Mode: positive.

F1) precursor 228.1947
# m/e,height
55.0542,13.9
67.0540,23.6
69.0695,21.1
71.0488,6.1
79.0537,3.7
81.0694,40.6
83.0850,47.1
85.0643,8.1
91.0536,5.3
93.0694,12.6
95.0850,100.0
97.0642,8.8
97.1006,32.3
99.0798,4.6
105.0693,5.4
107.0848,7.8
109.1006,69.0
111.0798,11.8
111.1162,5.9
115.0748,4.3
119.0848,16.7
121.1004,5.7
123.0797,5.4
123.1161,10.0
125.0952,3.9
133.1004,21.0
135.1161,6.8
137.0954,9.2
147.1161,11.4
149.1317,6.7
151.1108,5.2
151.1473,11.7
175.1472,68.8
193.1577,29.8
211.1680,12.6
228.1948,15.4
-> Composition C13H26NO2+; not identified further. (p = 1.00). It comes off at 472 s.
Annotated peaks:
55.0542 C4H7+
67.0540 C5H7+
69.0695 C5H9+
71.0488 C4H7O+
81.0694 C6H9+
83.0850 C6H11+
85.0643 C5H9O+
91.0536 C7H7+
93.0694 C7H9+
95.0850 C7H11+
97.0642 C6H9O+
97.1006 C7H13+
99.0798 C6H11O+
105.0693 C8H9+
107.0848 C8H11+
109.1006 C8H13+
111.0798 C7H11O+
111.1162 C8H15+
115.0748 C6H11O2+
119.0848 C9H11+
121.1004 C9H13+
123.0797 C8H11O+
123.1161 C9H15+
133.1004 C10H13+ (loss of C3H13NO2)
135.1161 C10H15+ (loss of C3H11NO2)
147.1161 C11H15+ (loss of C2H11NO2)
149.1317 C11H17+ (loss of C2H9NO2)
151.1108 C10H15O+ (loss of C3H11NO)
151.1473 C11H19+ (loss of C2H7NO2)
175.1472 C13H19+ (loss of 2 H2O + NH3)
193.1577 C13H21O+ (loss of H2O + NH3)
211.1680 C13H23O2+ (loss of NH3)
228.1948 precursor

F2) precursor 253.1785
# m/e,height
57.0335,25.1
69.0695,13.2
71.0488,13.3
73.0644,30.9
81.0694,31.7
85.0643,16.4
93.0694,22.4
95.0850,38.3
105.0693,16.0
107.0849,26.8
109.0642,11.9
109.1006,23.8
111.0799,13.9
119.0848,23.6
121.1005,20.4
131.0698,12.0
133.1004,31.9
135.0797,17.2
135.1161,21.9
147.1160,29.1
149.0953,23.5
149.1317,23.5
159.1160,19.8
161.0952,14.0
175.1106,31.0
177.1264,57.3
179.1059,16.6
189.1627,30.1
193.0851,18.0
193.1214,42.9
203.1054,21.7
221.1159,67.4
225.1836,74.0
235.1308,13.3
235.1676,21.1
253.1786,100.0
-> Composition C15H25O3+; not identified further. (p = 1.00). It comes off at 472 s.
Annotated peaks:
57.0335 C3H5O+
69.0695 C5H9+
71.0488 C4H7O+
73.0644 C4H9O+
81.0694 C6H9+
85.0643 C5H9O+
93.0694 C7H9+
95.0850 C7H11+
105.0693 C8H9+
107.0849 C8H11+
109.0642 C7H9O+
109.1006 C8H13+
111.0799 C7H11O+
119.0848 C9H11+
121.1005 C9H13+
131.0698 C6H11O3+
133.1004 C10H13+
135.0797 C9H11O+
135.1161 C10H15+
147.1160 C11H15+
149.0953 C10H13O+
149.1317 C11H17+
159.1160 C12H15+ (loss of C3H10O3)
175.1106 C12H15O+ (loss of C3H10O2)
177.1264 C12H17O+ (loss of C3H8O2)
179.1059 C11H15O2+ (loss of C4H10O)
189.1627 C14H21+ (loss of CH2O2 + H2O)
193.1214 C12H17O2+ (loss of C3H8O)
225.1836 C14H25O2+ (loss of CO)
235.1676 C15H23O2+ (loss of H2O)
253.1786 precursor

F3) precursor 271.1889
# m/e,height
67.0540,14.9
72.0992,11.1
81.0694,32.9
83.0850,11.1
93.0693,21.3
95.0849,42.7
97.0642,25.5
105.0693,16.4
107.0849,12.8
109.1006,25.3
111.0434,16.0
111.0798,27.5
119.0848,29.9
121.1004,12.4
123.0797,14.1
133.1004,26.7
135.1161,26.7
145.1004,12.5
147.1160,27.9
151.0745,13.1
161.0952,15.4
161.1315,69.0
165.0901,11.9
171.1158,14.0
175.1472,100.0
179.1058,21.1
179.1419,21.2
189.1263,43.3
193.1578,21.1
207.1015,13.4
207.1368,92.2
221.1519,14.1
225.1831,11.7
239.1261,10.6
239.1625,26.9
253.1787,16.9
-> Likely formula C15H26O4 ([M+H]+, ion C15H27O4+). (p = 0.92). It comes off at 472 s.
Annotated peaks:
67.0540 C5H7+
81.0694 C6H9+
83.0850 C6H11+
93.0693 C7H9+
95.0849 C7H11+
97.0642 C6H9O+
105.0693 C8H9+
107.0849 C8H11+
109.1006 C8H13+
111.0434 C6H7O2+
111.0798 C7H11O+
119.0848 C9H11+
121.1004 C9H13+
123.0797 C8H11O+
133.1004 C10H13+
135.1161 C10H15+
145.1004 C11H13+
147.1160 C11H15+
161.1315 C12H17+
171.1158 C13H15+
175.1472 C13H19+ (loss of C2H8O4)
179.1419 C12H19O+ (loss of C3H8O3)
189.1263 C13H17O+ (loss of C2H10O3)
193.1578 C13H21O+ (loss of C2H6O3)
207.1368 C13H19O2+ (loss of C2H8O2)
221.1519 C14H21O2+ (loss of CH6O2)
225.1831 C14H25O2+ (loss of CH2O2)
239.1625 C14H23O3+ (loss of CH4O)
253.1787 C15H25O3+ (loss of H2O)

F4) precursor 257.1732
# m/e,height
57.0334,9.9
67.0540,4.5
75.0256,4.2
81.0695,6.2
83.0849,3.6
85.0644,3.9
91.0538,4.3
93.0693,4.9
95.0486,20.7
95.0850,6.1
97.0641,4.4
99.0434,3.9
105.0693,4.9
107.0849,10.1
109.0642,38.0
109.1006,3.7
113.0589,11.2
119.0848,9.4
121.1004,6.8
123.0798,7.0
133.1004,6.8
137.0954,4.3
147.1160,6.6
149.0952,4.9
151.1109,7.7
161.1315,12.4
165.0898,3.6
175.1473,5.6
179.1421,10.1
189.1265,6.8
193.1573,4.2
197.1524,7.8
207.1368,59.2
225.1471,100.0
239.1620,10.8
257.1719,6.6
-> Likely formula C14H24O4 ([M+H]+, ion C14H25O4+). (p = 0.98). It comes off at 473 s.
Annotated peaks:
57.0334 C3H5O+
67.0540 C5H7+
81.0695 C6H9+
91.0538 C7H7+
93.0693 C7H9+
95.0486 C6H7O+
95.0850 C7H11+
97.0641 C6H9O+
105.0693 C8H9+
107.0849 C8H11+
109.0642 C7H9O+
113.0589 C6H9O2+
119.0848 C9H11+
121.1004 C9H13+
123.0798 C8H11O+
133.1004 C10H13+
137.0954 C9H13O+
147.1160 C11H15+
151.1109 C10H15O+
161.1315 C12H17+ (loss of C2H8O4)
175.1473 C13H19+ (loss of CH6O4)
179.1421 C12H19O+ (loss of C2H6O3)
189.1265 C13H17O+ (loss of CH8O3)
193.1573 C13H21O+ (loss of CH2O2 + H2O)
197.1524 C12H21O2+ (loss of C2H4O2)
207.1368 C13H19O2+ (loss of CH6O2)
225.1471 C13H21O3+ (loss of CH4O)
239.1620 C14H23O3+ (loss of H2O)
257.1719 precursor

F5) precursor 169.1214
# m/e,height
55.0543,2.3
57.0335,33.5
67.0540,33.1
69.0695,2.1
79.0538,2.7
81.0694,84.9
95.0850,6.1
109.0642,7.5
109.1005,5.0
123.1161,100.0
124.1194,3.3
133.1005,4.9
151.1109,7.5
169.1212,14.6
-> Composition C10H17O2+; not identified further. Possibly formed in the source. (p = 1.00). It comes off at 473 s.
Annotated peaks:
57.0335 C3H5O+
67.0540 C5H7+
81.0694 C6H9+ (loss of C4H8O2)
95.0850 C7H11+ (loss of C3H6O2)
109.0642 C7H9O+ (loss of C3H8O)
109.1005 C8H13+ (loss of C2H4O2)
123.1161 C9H15+ (loss of CH2O2)
133.1005 C10H13+ (loss of 2 H2O)
151.1109 C10H15O+ (loss of H2O)
169.1212 precursor

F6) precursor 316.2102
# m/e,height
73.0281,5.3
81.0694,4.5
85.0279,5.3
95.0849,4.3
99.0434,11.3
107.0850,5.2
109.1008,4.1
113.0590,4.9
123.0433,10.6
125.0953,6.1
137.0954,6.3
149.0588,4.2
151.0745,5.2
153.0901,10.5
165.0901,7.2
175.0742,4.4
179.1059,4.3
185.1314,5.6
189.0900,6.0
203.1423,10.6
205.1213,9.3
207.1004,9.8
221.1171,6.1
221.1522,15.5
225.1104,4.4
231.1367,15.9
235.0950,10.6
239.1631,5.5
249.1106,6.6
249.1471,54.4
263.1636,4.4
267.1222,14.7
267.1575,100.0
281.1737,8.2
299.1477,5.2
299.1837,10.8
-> Likely formula C16H26O5 ([M+NH4]+, ion C16H30NO5+). (p = 0.97). It comes off at 474 s.
Annotated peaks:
73.0281 C3H5O2+
81.0694 C6H9+
85.0279 C4H5O2+
95.0849 C7H11+
99.0434 C5H7O2+
107.0850 C8H11+
109.1008 C8H13+
113.0590 C6H9O2+
123.0433 C7H7O2+
125.0953 C8H13O+
137.0954 C9H13O+
149.0588 C9H9O2+
151.0745 C9H11O2+
153.0901 C9H13O2+
165.0901 C10H13O2+
185.1314 C14H17+
203.1423 C14H19O+
205.1213 C13H17O2+
221.1522 C14H21O2+ (loss of C2H9NO3)
231.1367 C15H19O2+ (loss of CH11NO3)
239.1631 C14H23O3+ (loss of C2H7NO2)
249.1471 C15H21O3+ (loss of CH9NO2)
263.1636 C16H23O3+ (loss of 2 H2O + NH3)
267.1575 C15H23O4+ (loss of CH7NO)
281.1737 C16H25O4+ (loss of H2O + NH3)
299.1837 C16H27O5+ (loss of NH3)

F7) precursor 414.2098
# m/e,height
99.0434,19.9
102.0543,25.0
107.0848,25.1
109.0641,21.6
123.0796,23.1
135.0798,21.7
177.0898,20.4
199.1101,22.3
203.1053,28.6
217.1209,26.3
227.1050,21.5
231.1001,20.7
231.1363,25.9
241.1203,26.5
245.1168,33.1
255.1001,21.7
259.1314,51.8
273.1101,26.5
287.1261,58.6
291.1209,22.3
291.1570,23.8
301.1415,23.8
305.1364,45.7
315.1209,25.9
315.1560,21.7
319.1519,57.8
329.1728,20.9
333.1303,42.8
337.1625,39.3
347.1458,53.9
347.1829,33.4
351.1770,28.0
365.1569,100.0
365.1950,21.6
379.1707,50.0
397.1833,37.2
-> Composition C20H32NO8+; not identified further. (p = 1.00). It comes off at 474 s.
Annotated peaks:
99.0434 C5H7O2+
107.0848 C8H11+
109.0641 C7H9O+
123.0796 C8H11O+
135.0798 C9H11O+
177.0898 C11H13O2+
199.1101 C14H15O+
203.1053 C13H15O2+
217.1209 C14H17O2+
227.1050 C15H15O2+
231.1363 C15H19O2+
287.1261 C17H19O4+
291.1570 C17H23O4+
301.1415 C18H21O4+
305.1364 C17H21O5+
315.1209 C18H19O5+ (loss of C2H13NO3)
319.1519 C18H23O5+ (loss of C2H9NO3)
337.1625 C18H25O6+ (loss of C2H7NO2)
365.1569 C19H25O7+ (loss of CH7NO)
397.1833 C20H29O8+ (loss of NH3)

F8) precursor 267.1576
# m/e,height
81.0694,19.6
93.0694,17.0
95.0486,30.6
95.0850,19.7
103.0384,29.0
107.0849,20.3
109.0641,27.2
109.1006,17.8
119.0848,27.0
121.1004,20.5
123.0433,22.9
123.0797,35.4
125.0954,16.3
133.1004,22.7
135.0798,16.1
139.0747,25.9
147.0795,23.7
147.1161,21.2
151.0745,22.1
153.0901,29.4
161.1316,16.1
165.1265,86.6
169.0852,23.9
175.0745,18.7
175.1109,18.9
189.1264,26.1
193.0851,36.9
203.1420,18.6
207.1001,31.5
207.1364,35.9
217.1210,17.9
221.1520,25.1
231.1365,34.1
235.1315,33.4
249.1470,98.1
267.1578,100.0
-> Composition C15H23O4+; not identified further. (p = 1.00). It comes off at 474 s.
Annotated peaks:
81.0694 C6H9+
93.0694 C7H9+
95.0486 C6H7O+
95.0850 C7H11+
103.0384 C4H7O3+
107.0849 C8H11+
109.0641 C7H9O+
109.1006 C8H13+
119.0848 C9H11+
121.1004 C9H13+
123.0433 C7H7O2+
123.0797 C8H11O+
125.0954 C8H13O+
133.1004 C10H13+
135.0798 C9H11O+
139.0747 C8H11O2+
147.0795 C10H11O+
147.1161 C11H15+
151.0745 C9H11O2+
153.0901 C9H13O2+
161.1316 C12H17+
165.1265 C11H17O+
169.0852 C9H13O3+ (loss of C6H10O)
175.1109 C12H15O+ (loss of C3H8O3)
189.1264 C13H17O+ (loss of C2H6O3)
193.0851 C11H13O3+ (loss of C4H10O)
203.1420 C14H19O+ (loss of CH2O2 + H2O)
207.1001 C12H15O3+ (loss of C3H8O)
207.1364 C13H19O2+ (loss of C2H4O2)
217.1210 C14H17O2+ (loss of CH6O2)
221.1520 C14H21O2+ (loss of CH2O2)
231.1365 C15H19O2+ (loss of 2 H2O)
235.1315 C14H19O3+ (loss of CH4O)
249.1470 C15H21O3+ (loss of H2O)
267.1578 precursor

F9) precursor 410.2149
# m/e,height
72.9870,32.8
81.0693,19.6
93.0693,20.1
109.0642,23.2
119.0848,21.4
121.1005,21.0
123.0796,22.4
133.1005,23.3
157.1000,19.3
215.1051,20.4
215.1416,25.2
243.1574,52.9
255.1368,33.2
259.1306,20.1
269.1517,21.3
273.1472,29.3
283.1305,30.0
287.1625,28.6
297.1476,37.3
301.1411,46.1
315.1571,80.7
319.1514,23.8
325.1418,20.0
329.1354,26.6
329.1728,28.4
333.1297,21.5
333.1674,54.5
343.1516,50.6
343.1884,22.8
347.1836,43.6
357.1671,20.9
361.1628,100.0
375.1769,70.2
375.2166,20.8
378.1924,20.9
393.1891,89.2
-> Likely formula C21H28O7 ([M+NH4]+, ion C21H32NO7+). (p = 0.97). It comes off at 474 s.
Annotated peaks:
81.0693 C6H9+
93.0693 C7H9+
109.0642 C7H9O+
119.0848 C9H11+
121.1005 C9H13+
123.0796 C8H11O+
133.1005 C10H13+
157.1000 C12H13+
215.1051 C14H15O2+
215.1416 C15H19O+
243.1574 C13H23O4+
259.1306 C16H19O3+
269.1517 C18H21O2+
273.1472 C17H21O3+
283.1305 C18H19O3+
287.1625 C18H23O3+
297.1476 C19H21O3+
301.1411 C18H21O4+
315.1571 C19H23O4+ (loss of C2H9NO3)
319.1514 C18H23O5+ (loss of C3H9NO2)
325.1418 C20H21O4+ (loss of CH11NO3)
329.1728 C20H25O4+ (loss of CH7NO3)
333.1674 C19H25O5+ (loss of C2H7NO2)
343.1516 C20H23O5+ (loss of CH9NO2)
347.1836 C20H27O5+ (loss of CH5NO2)
357.1671 C21H25O5+ (loss of 2 H2O + NH3)
361.1628 C20H25O6+ (loss of CH7NO)
393.1891 C21H29O7+ (loss of NH3)

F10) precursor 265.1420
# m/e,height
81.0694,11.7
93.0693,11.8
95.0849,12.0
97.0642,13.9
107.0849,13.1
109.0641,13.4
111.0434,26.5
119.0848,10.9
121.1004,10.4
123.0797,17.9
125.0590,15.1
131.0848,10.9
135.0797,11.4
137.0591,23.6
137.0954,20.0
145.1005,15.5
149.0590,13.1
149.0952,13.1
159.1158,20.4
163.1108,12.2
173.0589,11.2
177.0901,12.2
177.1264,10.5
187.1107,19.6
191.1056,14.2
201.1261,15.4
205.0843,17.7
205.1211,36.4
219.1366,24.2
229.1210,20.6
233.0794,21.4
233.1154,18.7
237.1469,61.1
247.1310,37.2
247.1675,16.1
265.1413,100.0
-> Composition C15H21O4+; not identified further. (p = 1.00). It comes off at 474 s.
Annotated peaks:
81.0694 C6H9+
93.0693 C7H9+
95.0849 C7H11+
97.0642 C6H9O+
107.0849 C8H11+
109.0641 C7H9O+
111.0434 C6H7O2+
119.0848 C9H11+
121.1004 C9H13+
123.0797 C8H11O+
125.0590 C7H9O2+
131.0848 C10H11+
135.0797 C9H11O+
137.0591 C8H9O2+
137.0954 C9H13O+
145.1005 C11H13+
149.0590 C9H9O2+
149.0952 C10H13O+
159.1158 C12H15+
163.1108 C11H15O+
177.0901 C11H13O2+ (loss of C4H8O2)
177.1264 C12H17O+ (loss of C3H4O3)
187.1107 C13H15O+ (loss of C2H6O3)
191.1056 C12H15O2+ (loss of C3H6O2)
201.1261 C14H17O+ (loss of CH2O2 + H2O)
205.0843 C12H13O3+ (loss of C3H8O)
205.1211 C13H17O2+ (loss of C2H4O2)
219.1366 C14H19O2+ (loss of CH2O2)
229.1210 C15H17O2+ (loss of 2 H2O)
233.1154 C14H17O3+ (loss of CH4O)
237.1469 C14H21O3+ (loss of CO)
247.1310 C15H19O3+ (loss of H2O)
265.1413 precursor

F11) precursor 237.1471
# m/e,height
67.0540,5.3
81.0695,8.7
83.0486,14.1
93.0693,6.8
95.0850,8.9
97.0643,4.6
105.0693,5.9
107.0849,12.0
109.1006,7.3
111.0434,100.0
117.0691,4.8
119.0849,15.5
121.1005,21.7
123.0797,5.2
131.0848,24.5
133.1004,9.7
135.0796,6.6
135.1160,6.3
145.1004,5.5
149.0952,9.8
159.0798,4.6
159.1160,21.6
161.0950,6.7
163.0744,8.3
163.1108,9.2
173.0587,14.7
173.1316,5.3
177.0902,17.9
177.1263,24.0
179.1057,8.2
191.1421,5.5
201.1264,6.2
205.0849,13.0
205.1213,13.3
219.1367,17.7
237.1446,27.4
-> Composition C14H21O3+; not identified further. (p = 1.00). It comes off at 475 s.
Annotated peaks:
67.0540 C5H7+
81.0695 C6H9+
83.0486 C5H7O+
93.0693 C7H9+
95.0850 C7H11+
97.0643 C6H9O+
105.0693 C8H9+
107.0849 C8H11+
109.1006 C8H13+
111.0434 C6H7O2+
117.0691 C9H9+
119.0849 C9H11+
121.1005 C9H13+
123.0797 C8H11O+
131.0848 C10H11+
133.1004 C10H13+
135.0796 C9H11O+
135.1160 C10H15+
145.1004 C11H13+ (loss of C3H8O3)
149.0952 C10H13O+ (loss of C4H8O2)
159.0798 C11H11O+ (loss of C3H10O2)
159.1160 C12H15+ (loss of C2H6O3)
161.0950 C11H13O+ (loss of C3H8O2)
163.0744 C10H11O2+ (loss of C4H10O)
163.1108 C11H15O+ (loss of C3H6O2)
173.1316 C13H17+ (loss of CH2O2 + H2O)
177.0902 C11H13O2+ (loss of C3H8O)
177.1263 C12H17O+ (loss of C2H4O2)
179.1057 C11H15O2+ (loss of C3H6O)
191.1421 C13H19O+ (loss of CH2O2)
201.1264 C14H17O+ (loss of 2 H2O)
205.1213 C13H17O2+ (loss of CH4O)
219.1367 C14H19O2+ (loss of H2O)
237.1446 precursor

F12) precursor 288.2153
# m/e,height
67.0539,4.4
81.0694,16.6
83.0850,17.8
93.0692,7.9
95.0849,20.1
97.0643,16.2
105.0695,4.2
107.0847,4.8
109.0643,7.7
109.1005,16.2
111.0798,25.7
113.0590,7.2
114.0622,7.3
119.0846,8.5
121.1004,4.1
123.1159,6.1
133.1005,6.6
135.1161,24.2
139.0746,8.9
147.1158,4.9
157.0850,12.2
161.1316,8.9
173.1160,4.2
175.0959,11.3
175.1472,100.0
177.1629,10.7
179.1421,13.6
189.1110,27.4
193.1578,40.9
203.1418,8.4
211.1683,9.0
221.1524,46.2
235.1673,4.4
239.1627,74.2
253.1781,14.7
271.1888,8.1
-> Composition C15H30NO4+; not identified further. (p = 1.00). It comes off at 475 s.
Annotated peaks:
67.0539 C5H7+
81.0694 C6H9+
83.0850 C6H11+
93.0692 C7H9+
95.0849 C7H11+
97.0643 C6H9O+
105.0695 C8H9+
107.0847 C8H11+
109.0643 C7H9O+
109.1005 C8H13+
111.0798 C7H11O+
113.0590 C6H9O2+
119.0846 C9H11+
121.1004 C9H13+
123.1159 C9H15+
133.1005 C10H13+
135.1161 C10H15+
139.0746 C8H11O2+
147.1158 C11H15+
157.0850 C8H13O3+
161.1316 C12H17+
173.1160 C9H17O3+
175.0959 C8H15O4+
175.1472 C13H19+
177.1629 C13H21+
179.1421 C12H19O+
189.1110 C9H17O4+ (loss of C6H13N)
193.1578 C13H21O+ (loss of C2H9NO3)
203.1418 C14H19O+ (loss of CH11NO3)
211.1683 C13H23O2+ (loss of C2H7NO2)
221.1524 C14H21O2+ (loss of CH9NO2)
235.1673 C15H23O2+ (loss of 2 H2O + NH3)
239.1627 C14H23O3+ (loss of CH7NO)
253.1781 C15H25O3+ (loss of H2O + NH3)
271.1888 C15H27O4+ (loss of NH3)

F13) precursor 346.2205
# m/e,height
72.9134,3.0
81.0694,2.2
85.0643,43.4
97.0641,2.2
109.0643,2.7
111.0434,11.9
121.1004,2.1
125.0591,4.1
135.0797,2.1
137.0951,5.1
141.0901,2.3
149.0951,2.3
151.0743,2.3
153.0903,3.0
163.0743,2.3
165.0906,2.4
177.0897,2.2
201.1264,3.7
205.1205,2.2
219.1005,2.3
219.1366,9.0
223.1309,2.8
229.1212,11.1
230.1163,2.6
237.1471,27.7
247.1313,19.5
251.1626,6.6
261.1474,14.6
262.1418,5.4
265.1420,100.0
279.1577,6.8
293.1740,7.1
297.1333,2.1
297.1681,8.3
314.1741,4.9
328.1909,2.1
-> Likely formula C17H28O6 ([M+NH4]+, ion C17H32NO6+). (p = 0.95). It comes off at 476 s.
Annotated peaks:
85.0643 C5H9O+
111.0434 C6H7O2+
125.0591 C7H9O2+
137.0951 C9H13O+
219.1366 C14H19O2+
229.1212 C15H17O2+
237.1471 C14H21O3+
247.1313 C15H19O3+ (loss of C2H13NO3)
251.1626 C15H23O3+ (loss of C2H9NO3)
261.1474 C16H21O3+ (loss of CH11NO3)
262.1418 C15H20NO3+ (loss of C2H12O3)
265.1420 C15H21O4+ (loss of C2H11NO2)
279.1577 C16H23O4+ (loss of CH9NO2)
293.1740 C17H25O4+ (loss of 2 H2O + NH3)
297.1681 C16H25O5+ (loss of CH7NO)

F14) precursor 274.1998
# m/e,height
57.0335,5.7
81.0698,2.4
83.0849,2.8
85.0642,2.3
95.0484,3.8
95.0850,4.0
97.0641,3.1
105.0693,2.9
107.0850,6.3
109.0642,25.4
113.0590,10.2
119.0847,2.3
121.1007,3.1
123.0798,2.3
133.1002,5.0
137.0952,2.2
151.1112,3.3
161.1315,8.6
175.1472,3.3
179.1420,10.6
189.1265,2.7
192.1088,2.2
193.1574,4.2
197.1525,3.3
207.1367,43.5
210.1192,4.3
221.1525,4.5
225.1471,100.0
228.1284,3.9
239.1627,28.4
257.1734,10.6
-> Composition C14H28NO4+; not identified further. (p = 1.00). It comes off at 476 s.
Annotated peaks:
57.0335 C3H5O+
95.0850 C7H11+
107.0850 C8H11+
109.0642 C7H9O+
113.0590 C6H9O2+
133.1002 C10H13+
161.1315 C12H17+
179.1420 C12H19O+ (loss of C2H9NO3)
193.1574 C13H21O+ (loss of CH7NO3)
207.1367 C13H19O2+ (loss of CH9NO2)
221.1525 C14H21O2+ (loss of 2 H2O + NH3)
225.1471 C13H21O3+ (loss of CH7NO)
239.1627 C14H23O3+ (loss of H2O + NH3)
257.1734 C14H25O4+ (loss of NH3)

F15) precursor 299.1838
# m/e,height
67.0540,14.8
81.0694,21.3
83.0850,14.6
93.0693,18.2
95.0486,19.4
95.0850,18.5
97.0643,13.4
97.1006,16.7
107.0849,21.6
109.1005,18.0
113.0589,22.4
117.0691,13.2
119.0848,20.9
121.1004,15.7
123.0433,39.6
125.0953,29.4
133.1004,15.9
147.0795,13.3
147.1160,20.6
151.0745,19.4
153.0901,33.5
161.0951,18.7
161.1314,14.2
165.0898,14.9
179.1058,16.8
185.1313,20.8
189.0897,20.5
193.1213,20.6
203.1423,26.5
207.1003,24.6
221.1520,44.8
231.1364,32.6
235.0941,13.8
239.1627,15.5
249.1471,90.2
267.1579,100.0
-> Likely formula C16H26O5 ([M+H]+, ion C16H27O5+). (p = 0.90). It comes off at 476 s.
Annotated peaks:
67.0540 C5H7+
81.0694 C6H9+
83.0850 C6H11+
93.0693 C7H9+
95.0486 C6H7O+
95.0850 C7H11+
97.0643 C6H9O+
97.1006 C7H13+
107.0849 C8H11+
109.1005 C8H13+
113.0589 C6H9O2+
117.0691 C9H9+
119.0848 C9H11+
121.1004 C9H13+
123.0433 C7H7O2+
125.0953 C8H13O+
133.1004 C10H13+
147.0795 C10H11O+
147.1160 C11H15+
151.0745 C9H11O2+
153.0901 C9H13O2+
161.0951 C11H13O+
161.1314 C12H17+
165.0898 C10H13O2+
179.1058 C11H15O2+
185.1313 C14H17+
193.1213 C12H17O2+
203.1423 C14H19O+ (loss of C2H8O4)
221.1520 C14H21O2+ (loss of C2H6O3)
231.1364 C15H19O2+ (loss of CH8O3)
239.1627 C14H23O3+ (loss of C2H4O2)
249.1471 C15H21O3+ (loss of CH6O2)
267.1579 C15H23O4+ (loss of CH4O)

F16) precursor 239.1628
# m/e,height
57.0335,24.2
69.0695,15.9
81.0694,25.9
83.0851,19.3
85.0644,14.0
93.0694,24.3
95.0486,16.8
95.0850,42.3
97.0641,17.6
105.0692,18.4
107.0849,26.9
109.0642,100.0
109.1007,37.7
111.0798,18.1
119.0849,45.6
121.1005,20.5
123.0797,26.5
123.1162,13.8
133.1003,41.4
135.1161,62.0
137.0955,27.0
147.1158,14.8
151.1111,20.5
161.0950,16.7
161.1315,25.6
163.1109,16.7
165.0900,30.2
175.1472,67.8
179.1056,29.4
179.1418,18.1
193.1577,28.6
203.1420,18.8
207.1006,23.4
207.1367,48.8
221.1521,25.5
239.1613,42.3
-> Composition C14H23O3+; not identified further. (p = 1.00). It comes off at 476 s.
Annotated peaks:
57.0335 C3H5O+
69.0695 C5H9+
81.0694 C6H9+
83.0851 C6H11+
85.0644 C5H9O+
93.0694 C7H9+
95.0486 C6H7O+
95.0850 C7H11+
97.0641 C6H9O+
105.0692 C8H9+
107.0849 C8H11+
109.0642 C7H9O+
109.1007 C8H13+
111.0798 C7H11O+
119.0849 C9H11+
121.1005 C9H13+
123.0797 C8H11O+
123.1162 C9H15+
133.1003 C10H13+
135.1161 C10H15+
137.0955 C9H13O+
147.1158 C11H15+ (loss of C3H8O3)
151.1111 C10H15O+ (loss of C4H8O2)
161.0950 C11H13O+ (loss of C3H10O2)
161.1315 C12H17+ (loss of C2H6O3)
163.1109 C11H15O+ (loss of C3H8O2)
165.0900 C10H13O2+ (loss of C4H10O)
175.1472 C13H19+ (loss of CH2O2 + H2O)
179.1056 C11H15O2+ (loss of C3H8O)
179.1418 C12H19O+ (loss of C2H4O2)
193.1577 C13H21O+ (loss of CH2O2)
203.1420 C14H19O+ (loss of 2 H2O)
207.1367 C13H19O2+ (loss of CH4O)
221.1521 C14H21O2+ (loss of H2O)
239.1613 precursor

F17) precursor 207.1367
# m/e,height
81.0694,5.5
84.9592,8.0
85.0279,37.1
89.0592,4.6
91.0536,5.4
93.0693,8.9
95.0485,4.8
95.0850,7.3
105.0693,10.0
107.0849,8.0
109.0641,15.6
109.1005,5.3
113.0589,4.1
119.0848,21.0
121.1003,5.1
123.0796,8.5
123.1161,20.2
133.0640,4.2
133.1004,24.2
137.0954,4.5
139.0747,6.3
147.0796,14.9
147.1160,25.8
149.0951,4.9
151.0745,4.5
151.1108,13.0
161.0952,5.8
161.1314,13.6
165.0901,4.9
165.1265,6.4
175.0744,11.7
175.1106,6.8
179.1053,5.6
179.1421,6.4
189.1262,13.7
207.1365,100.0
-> Composition C13H19O2+; not identified further. (p = 0.99). It comes off at 476 s.
Annotated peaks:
81.0694 C6H9+
85.0279 C4H5O2+
91.0536 C7H7+
93.0693 C7H9+
95.0485 C6H7O+
95.0850 C7H11+
105.0693 C8H9+
107.0849 C8H11+
109.0641 C7H9O+ (loss of C6H10O)
109.1005 C8H13+ (loss of C5H6O2)
113.0589 C6H9O2+ (loss of C7H10)
119.0848 C9H11+ (loss of C4H8O2)
121.1003 C9H13+ (loss of C4H6O2)
123.0796 C8H11O+ (loss of C5H8O)
123.1161 C9H15+ (loss of C4H4O2)
133.0640 C9H9O+ (loss of C4H10O)
133.1004 C10H13+ (loss of C3H6O2)
137.0954 C9H13O+ (loss of C4H6O)
139.0747 C8H11O2+ (loss of C5H8)
147.0796 C10H11O+ (loss of C3H8O)
147.1160 C11H15+ (loss of C2H4O2)
149.0951 C10H13O+ (loss of C3H6O)
151.0745 C9H11O2+ (loss of C4H8)
151.1108 C10H15O+ (loss of C3H4O)
161.0952 C11H13O+ (loss of C2H6O)
161.1314 C12H17+ (loss of CH2O2)
165.0901 C10H13O2+ (loss of C3H6)
165.1265 C11H17O+ (loss of C2H2O)
175.1106 C12H15O+ (loss of CH4O)
179.1053 C11H15O2+ (loss of C2H4)
179.1421 C12H19O+ (loss of CO)
189.1262 C13H17O+ (loss of H2O)
207.1365 precursor

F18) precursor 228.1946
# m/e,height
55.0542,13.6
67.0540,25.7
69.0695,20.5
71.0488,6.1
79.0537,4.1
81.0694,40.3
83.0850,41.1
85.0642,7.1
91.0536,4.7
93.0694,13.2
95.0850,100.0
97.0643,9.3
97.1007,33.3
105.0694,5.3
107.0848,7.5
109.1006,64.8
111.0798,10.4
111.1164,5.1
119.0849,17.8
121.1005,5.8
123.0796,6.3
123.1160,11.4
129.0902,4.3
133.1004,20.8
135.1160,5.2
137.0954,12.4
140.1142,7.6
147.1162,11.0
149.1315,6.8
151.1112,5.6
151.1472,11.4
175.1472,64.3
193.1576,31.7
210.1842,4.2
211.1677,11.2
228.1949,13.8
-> Composition C13H26NO2+; not identified further. (p = 1.00). It comes off at 478 s.
Annotated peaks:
55.0542 C4H7+
67.0540 C5H7+
69.0695 C5H9+
71.0488 C4H7O+
79.0537 C6H7+
81.0694 C6H9+
83.0850 C6H11+
85.0642 C5H9O+
91.0536 C7H7+
93.0694 C7H9+
95.0850 C7H11+
97.0643 C6H9O+
97.1007 C7H13+
105.0694 C8H9+
107.0848 C8H11+
109.1006 C8H13+
111.0798 C7H11O+
111.1164 C8H15+
119.0849 C9H11+
121.1005 C9H13+
123.0796 C8H11O+
123.1160 C9H15+
129.0902 C7H13O2+ (loss of C6H13N)
133.1004 C10H13+ (loss of C3H13NO2)
135.1160 C10H15+ (loss of C3H11NO2)
147.1162 C11H15+ (loss of C2H11NO2)
149.1315 C11H17+ (loss of C2H9NO2)
151.1112 C10H15O+ (loss of C3H11NO)
151.1472 C11H19+ (loss of C2H7NO2)
175.1472 C13H19+ (loss of 2 H2O + NH3)
193.1576 C13H21O+ (loss of H2O + NH3)
210.1842 C13H24NO+ (loss of H2O)
211.1677 C13H23O2+ (loss of NH3)
228.1949 precursor

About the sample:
Source given for the study: environmental samples
Material: algae extract 5% in marine DOM
Method: laboratory 30
Extract: PPL solid-phase extraction
Dataset: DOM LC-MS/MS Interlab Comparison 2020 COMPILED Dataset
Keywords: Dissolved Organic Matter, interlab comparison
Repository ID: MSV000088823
